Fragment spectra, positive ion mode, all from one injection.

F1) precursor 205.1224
205.1224(0.65) C13H17O2+ precursor;187.1480(0.10);187.1118(0.32) C13H15O+;163.1119(0.59) C11H15O+;161.0962(0.10) C11H13O+;159.1170(0.23) C12H15+;147.1169(0.16) C11H15+;145.1012(0.34) C11H13+;135.1169(0.15) C10H15+;135.0805(0.22) C9H11O+;123.0805(0.31) C8H11O+;121.1012(0.18) C9H13+;119.0855(0.10) C9H11+;109.0649(1.00) C7H9O+;107.0856(0.17) C8H11+;105.0700(0.13) C8H9+;95.0856(0.10) C7H11+;95.0492(0.14) C6H7O+
Call: Composition C13H17O2+; not identified further. RT = 9.9 min

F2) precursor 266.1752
266.1762(0.08) C15H24NO3+ precursor;248.2011(0.08);238.1804(0.06) C14H24NO2+;224.1284(0.21) C12H18NO3+;206.1176(0.16) C12H16NO2+;196.1334(0.09) C11H18NO2+;182.1177(0.04) C10H16NO2+;178.1227(0.41) C11H16NO+;164.1072(1.00) C10H14NO+;153.1275(0.06) C10H17O+;137.0598(0.04);136.1120(0.04);130.1593(0.05) C8H20N+;114.0914(0.43) C6H12NO+;109.0649(0.05) C7H9O+;96.0808(0.04) C6H10N+;85.0650(0.05) C5H9O+
Call: Composition C15H24NO3+; not identified further. RT = 10.0 min

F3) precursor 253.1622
253.1620(1.00) C15H25OS+ precursor;203.1794(0.83) C15H23+;191.1794(0.22) C14H23+;161.1325(0.23) C12H17+;149.1325(0.22) C11H17+;147.1168(0.54) C11H15+;135.1167(0.35) C10H15+;133.1012(0.48) C10H13+;123.1167(0.21) C9H15+;121.1011(0.53) C9H13+;119.0855(0.37) C9H11+;109.1012(0.31) C8H13+;107.0855(0.47) C8H11+;105.0699(0.27) C8H9+;101.0420(0.49) C5H9S+;95.0855(0.38) C7H11+;93.0699(0.26) C7H9+;81.0700(0.21) C6H9+
Call: Ion formula probably C15H25OS+. RT = 9.8 min

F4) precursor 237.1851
237.1852(1.00) C15H25O2+ precursor;219.1746(0.84) C15H23O+;201.1639(0.77) C15H21+;167.1068(0.65) C10H15O2+;165.1275(0.82) C11H17O+;161.1326(0.96) C12H17+;159.1170(0.74) C12H15+;147.1169(0.58) C11H15+;145.1013(0.39);135.1169(0.73) C10H15+;133.1013(0.39) C10H13+;121.1012(0.85) C9H13+;119.0856(0.41) C9H11+;109.1013(0.47) C8H13+;107.0856(0.63) C8H11+;97.0649(0.49) C6H9O+;95.0856(0.47) C7H11+;93.0700(0.38) C7H9+
Call: Composition C15H25O2+; not identified further. RT = 9.9 min

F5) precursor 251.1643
233.1546(0.18) C15H21O2+;205.1047(0.20);201.1638(0.28);200.1559(0.18);191.1431(1.00) C13H19O+;191.0893(0.19);177.0735(0.20);175.1120(0.15) C12H15O+;173.1326(0.36) C13H17+;163.0577(0.23);159.1169(0.27) C12H15+;147.1170(0.14) C11H15+;145.1012(0.25) C11H13+;133.1012(0.19) C10H13+;119.0856(0.15) C9H11+;107.0856(0.23) C8H11+;99.0441(0.83) C5H7O2+;93.0699(0.15) C7H9+
Call: Likely formula C15H22O3 ([M+H]+, ion C15H23O3+). RT = 9.9 min

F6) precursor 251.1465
251.1454(1.00) C15H23OS+ precursor;205.1045(0.15) C13H17S+;201.1637(0.34) C15H21+;200.1559(0.14) C15H20+•;191.1430(0.33) C13H19O+;173.1325(0.28) C13H17+;163.0576(0.19) C10H11S+;159.1169(0.37) C12H15+;147.1168(0.14) C11H15+;145.1012(0.44) C11H13+;133.1011(0.23) C10H13+;131.0855(0.15) C10H11+;121.1012(0.14) C9H13+;119.0855(0.24) C9H11+;109.1012(0.14) C8H13+;107.0855(0.29) C8H11+;105.0699(0.21) C8H9+;95.0855(0.17) C7H11+
Call: Ion formula probably C15H23OS+. RT = 9.8 min

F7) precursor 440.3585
423.3318(0.32) C22H47O7+;340.3213(0.39) C21H42NO2+;283.2632(0.25);283.1753(0.25) C12H27O7+;177.1125(0.20) C8H17O4+;133.0860(0.67) C6H13O3+;123.1168(0.07) C9H15+;119.0491(0.07) C8H7O+;109.1012(0.07) C8H13+;107.0855(0.09) C8H11+;102.0914(0.10);95.0855(0.09) C7H11+;93.0699(0.08) C7H9+;89.0598(1.00) C4H9O2+;85.1013(0.42) C6H13+;85.0649(0.08) C5H9O+;83.0857(0.13) C6H11+;81.0700(0.08) C6H9+
Call: Composition C22H50NO7+; not identified further. Class: Organooxygen compounds. RT = 10.2 min

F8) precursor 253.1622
253.1605(0.35) C15H25OS+ precursor;235.1698(0.19);204.1876(0.22) C15H24+•;203.1796(0.63) C15H23+;175.1484(0.18) C13H19+;161.1326(0.37) C12H17+;149.1326(0.22) C11H17+;147.1169(1.00) C11H15+;135.1168(0.28) C10H15+;133.1012(0.43) C10H13+;121.1012(0.41) C9H13+;119.0856(0.35) C9H11+;109.1012(0.19) C8H13+;107.0855(0.44) C8H11+;105.0699(0.21) C8H9+;101.0420(0.27) C5H9S+;95.0855(0.21) C7H11+;91.0213(0.22) C3H7OS+
Call: Ion formula probably C15H25OS+. RT = 10.1 min

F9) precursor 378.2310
343.1938(0.37) C18H31O4S+;271.1726(0.16) C15H27O2S+;201.1847(0.06) C12H25O2+;184.1777(0.06);183.1744(0.13) C12H23O+;165.1638(0.08) C12H21+;161.0267(0.14) C6H9O3S+;143.0162(1.00) C6H7O2S+;115.0213(0.37) C5H7OS+;109.1012(0.15) C8H13+;105.0005(0.16) C3H5O2S+;95.0856(0.16) C7H11+;89.0056(0.41) C3H5OS+;83.0857(0.09) C6H11+;81.0700(0.08) C6H9+
Call: Likely formula C18H32O5S ([M+NH4]+, ion C18H36NO5S+). RT = 10.0 min

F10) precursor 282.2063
282.2057(0.18) C16H28NO3+ precursor;250.1800(1.00) C15H24NO2+;232.1696(0.03);137.0960(0.78) C9H13O+;126.0912(0.14) C7H12NO+;119.0854(0.10) C9H11+;114.0913(0.19) C6H12NO+;109.1011(0.10) C8H13+;98.0963(0.11) C6H12N+;96.0807(0.35) C6H10N+;95.0855(0.04)
Call: Composition C16H28NO3+; not identified further. RT = 9.6 min

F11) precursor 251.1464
251.1461(1.00) C15H23OS+ precursor;233.1352(0.06) C15H21S+;205.1046(0.24) C13H17S+;204.0968(0.10) C13H16S+•;201.1638(0.11) C15H21+;200.1559(0.22) C15H20+•;191.0889(0.53) C12H15S+;179.0890(0.18) C11H15S+;177.0733(0.18) C11H13S+;173.1326(0.07) C13H17+;164.0654(0.07) C10H12S+•;163.0576(0.33) C10H11S+;159.1169(0.14) C12H15+;158.1091(0.08) C12H14+•;149.0420(0.26) C9H9S+;145.1012(0.08) C11H13+;133.1012(0.06) C10H13+;99.0441(0.07)
Call: Composition C15H23OS+; not identified further. RT = 9.6 min

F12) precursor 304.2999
304.3001(1.00) C21H38N+ precursor;212.2374(0.24) C14H30N+;91.0543(0.41) C7H7+
Call: Composition C21H38N+; not identified further. Class: Benzene and substituted derivatives. RT = 9.9 min

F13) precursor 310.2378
293.2097(0.05);292.2278(0.05) C18H30NO2+;275.2007(0.11) C18H27O2+;254.1753(0.34) C14H24NO3+;197.0575(0.06);181.0862(0.06) C10H13O3+;180.1021(0.04);156.1386(0.04) C9H18NO+;140.0190(0.07);139.0753(0.13) C8H11O2+;139.0155(0.27);131.1068(0.12) C7H15O2+;130.1591(0.07) C8H20N+;111.0805(0.10) C7H11O+;103.0754(1.00) C5H11O2+;98.9843(0.07);87.0441(0.10) C4H7O2+;82.0653(0.04)
Call: Composition C18H32NO3+; not identified further. RT = 10.0 min

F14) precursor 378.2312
343.1939(0.43) C18H31O4S+;271.1724(0.05) C15H27O2S+;201.1848(0.08) C12H25O2+;183.1744(0.36) C12H23O+;165.1638(0.08) C12H21+;161.0267(0.10) C6H9O3S+;143.0162(1.00) C6H7O2S+;115.0212(0.37) C5H7OS+;109.1012(0.10) C8H13+;95.0856(0.10) C7H11+;89.0056(0.29) C3H5OS+;85.0649(0.14) C5H9O+;81.0700(0.03)
Call: Likely formula C18H32O5S ([M+NH4]+, ion C18H36NO5S+). RT = 10.1 min

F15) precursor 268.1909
268.1886(0.10) C15H26NO3+ precursor;250.1803(1.00) C15H24NO2+;233.1539(0.04);137.0961(0.71) C9H13O+;130.1591(0.03);126.0914(0.12) C7H12NO+;119.0855(0.08) C9H11+;114.0914(0.16) C6H12NO+;109.1012(0.11) C8H13+;98.0965(0.08) C6H12N+;96.0808(0.34) C6H10N+;95.0856(0.06) C7H11+;93.0699(0.03);81.0701(0.04) C6H9+
Call: Composition C15H26NO3+; not identified further. RT = 9.8 min.
Possible structures for C15H25NO3 [M+H]+ (probability): 2-[1-[(2-oxoazepan-1-yl)methyl]cyclohexyl]acetic acid, O=C(O)CC1(CN2CCCCCC2=O)CCCCC1, p=25%; none of these, p=75%

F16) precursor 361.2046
233.1536(0.11) C15H21O2+;215.1432(0.24) C15H19O+;201.1679(0.11) C12H25S+;200.1646(0.13);197.1325(0.36) C15H17+;183.1577(0.15);182.1539(0.12);175.1118(0.49) C12H15O+;173.1326(0.12) C13H17+;158.1090(0.14) C12H14+•;157.1013(1.00) C12H13+;155.0855(0.12) C12H11+;145.1012(0.14) C11H13+;143.0162(0.28) C6H7O2S+;111.0805(0.12) C7H11O+;105.0699(0.60) C8H9+;95.0855(0.13) C7H11+;89.0056(0.15) C3H5OS+
Call: Composition C18H33O5S+; not identified further. This ion alone may not settle the call. RT = 10.0 min

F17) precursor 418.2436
401.2171(0.30) C20H33O8+;329.1595(0.11);311.1492(0.04);255.1592(0.06) C14H23O4+;201.1121(1.00) C10H17O4+;183.1016(0.26) C10H15O3+;147.0652(0.26) C6H11O4+;129.0546(0.53) C6H9O3+;111.0441(0.48) C6H7O2+;101.0597(0.20) C5H9O2+;83.0492(0.04) C5H7O+
Call: C20H32O8, [M+NH4]+: (AA-BD)2 cylic or an isomer (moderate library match). O=C1CCCCC(=O)OCCCCOC(=O)CCCCC(=O)OCCCCO1. RT = 9.7 min

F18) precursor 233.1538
233.1538(1.00) C15H21O2+ precursor;215.1433(0.24) C15H19O+;191.1431(0.37) C13H19O+;191.1066(0.10) C12H15O2+;187.1482(0.16) C14H19+;175.1119(0.17) C12H15O+;173.1326(0.26) C13H17+;161.0962(0.23) C11H13O+;159.1170(0.18) C12H15+;157.1013(0.14) C12H13+;149.0962(0.10) C10H13O+;145.1012(0.17) C11H13+;137.0961(0.14) C9H13O+;133.1012(0.13) C10H13+;123.0804(0.11) C8H11O+;119.0856(0.10) C9H11+;109.0648(0.10) C7H9O+;105.0699(0.11) C8H9+
Call: Composition C15H21O2+; not identified further. RT = 10.2 min

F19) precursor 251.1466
251.1456(1.00) C15H23OS+ precursor;205.1047(0.22) C13H17S+;201.1638(0.47) C15H21+;200.1560(0.20) C15H20+•;191.0891(0.23) C12H15S+;189.1638(0.15) C14H21+;179.0892(0.15) C11H15S+;177.0735(0.20) C11H13S+;173.1326(0.27) C13H17+;163.0577(0.23) C10H11S+;159.1169(0.58) C12H15+;147.1168(0.20) C11H15+;145.1012(0.33) C11H13+;133.1012(0.26) C10H13+;121.1012(0.14) C9H13+;119.0856(0.22) C9H11+;107.0856(0.20) C8H11+;105.0699(0.18) C8H9+
Call: Ion formula probably C15H23OS+. RT = 9.7 min

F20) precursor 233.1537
233.1541(0.30) C15H21O2+ precursor;215.1433(0.11) C15H19O+;199.1481(0.07);197.1324(0.22) C15H17+;191.1429(0.05) C13H19O+;187.1481(0.13) C14H19+;175.1118(0.17) C12H15O+;173.1325(0.10) C13H17+;171.1169(0.13) C13H15+;161.0961(0.04) C11H13O+;159.1169(0.06) C12H15+;157.1013(0.88) C12H13+;155.0856(0.05) C12H11+;147.1168(0.04) C11H15+;145.1012(0.11) C11H13+;141.0910(0.05) C8H13O2+;123.0804(0.04) C8H11O+;105.0699(1.00) C8H9+
Call: Composition C15H21O2+; not identified further. RT = 9.9 min

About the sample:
Source given for the study: environmental samples
Mass spectrometer: Q Exactive
Study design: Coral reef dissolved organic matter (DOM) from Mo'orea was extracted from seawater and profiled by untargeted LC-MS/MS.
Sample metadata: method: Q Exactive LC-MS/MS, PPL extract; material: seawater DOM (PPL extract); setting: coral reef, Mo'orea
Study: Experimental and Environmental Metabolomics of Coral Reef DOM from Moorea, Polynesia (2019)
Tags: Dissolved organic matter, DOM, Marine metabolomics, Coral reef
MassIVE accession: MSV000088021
